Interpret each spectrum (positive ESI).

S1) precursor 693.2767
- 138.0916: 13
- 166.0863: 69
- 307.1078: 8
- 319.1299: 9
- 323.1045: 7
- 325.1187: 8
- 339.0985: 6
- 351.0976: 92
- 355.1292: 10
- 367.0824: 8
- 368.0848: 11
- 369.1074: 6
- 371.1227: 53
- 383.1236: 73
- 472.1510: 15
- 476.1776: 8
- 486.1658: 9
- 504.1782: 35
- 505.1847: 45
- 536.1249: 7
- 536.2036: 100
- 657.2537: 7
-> C35H41N4O11+; most likely C35H40N4O11 as [M+H]+. No structure assigned. Likely class: Tetrapyrroles and derivatives. It comes off at 298 s.
Annotated peaks: 536.2036 C28H30N3O8+ (loss of C7H11NO3); 504.1782 C27H26N3O7+ (loss of C8H15NO4); 486.1658 C27H24N3O6+; 472.1510 C26H22N3O6+; 383.1236 C20H19N2O6+; 371.1227 C16H21NO9+•; 355.1292 C19H19N2O5+; 351.0976 C19H15N2O5+; 339.0985 C18H15N2O5+; 325.1187 C18H17N2O4+; 323.1045 C6H19N4O11+; 319.1299 C16H19N2O5+; 307.1078 C18H15N2O3+; 166.0863 C9H12NO2+; 138.0916 C8H12NO+

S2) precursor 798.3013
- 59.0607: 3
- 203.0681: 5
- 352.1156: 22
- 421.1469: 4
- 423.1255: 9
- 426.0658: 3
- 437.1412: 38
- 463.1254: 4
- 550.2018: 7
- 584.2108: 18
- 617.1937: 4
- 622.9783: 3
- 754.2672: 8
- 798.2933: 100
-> No confident match or formula. It comes off at 299 s.

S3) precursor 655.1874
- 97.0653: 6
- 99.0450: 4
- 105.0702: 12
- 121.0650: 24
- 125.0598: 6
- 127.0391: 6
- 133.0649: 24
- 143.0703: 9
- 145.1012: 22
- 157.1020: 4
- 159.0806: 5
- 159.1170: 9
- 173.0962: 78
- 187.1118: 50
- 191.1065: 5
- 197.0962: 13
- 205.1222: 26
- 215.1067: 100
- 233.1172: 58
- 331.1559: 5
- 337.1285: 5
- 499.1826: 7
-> Ion formula probably C29H35O17+. It comes off at 299 s.
Annotated peaks: 499.1826 C23H31O12+ (loss of C6H4O5); 337.1285 C17H21O7+; 233.1172 C14H17O3+; 215.1067 C14H15O2+; 205.1222 C13H17O2+; 197.0962 C14H13O+; 191.1065 C12H15O2+; 187.1118 C13H15O+; 173.0962 C12H13O+; 159.1170 C12H15+; 159.0806 C11H11O+; 157.1020 C12H13+; 145.1012 C11H13+; 143.0703 C7H11O3+; 133.0649 C9H9O+; 127.0391 C6H7O3+; 125.0598 C7H9O2+; 121.0650 C8H9O+; 105.0702 C8H9+; 99.0450 C5H7O2+; 97.0653 C6H9O+

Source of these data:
Source given for the study: Viridiplantae
Instrument: Orbitrap Fusion
Setting: botanical garden, adult live plants
Dataset: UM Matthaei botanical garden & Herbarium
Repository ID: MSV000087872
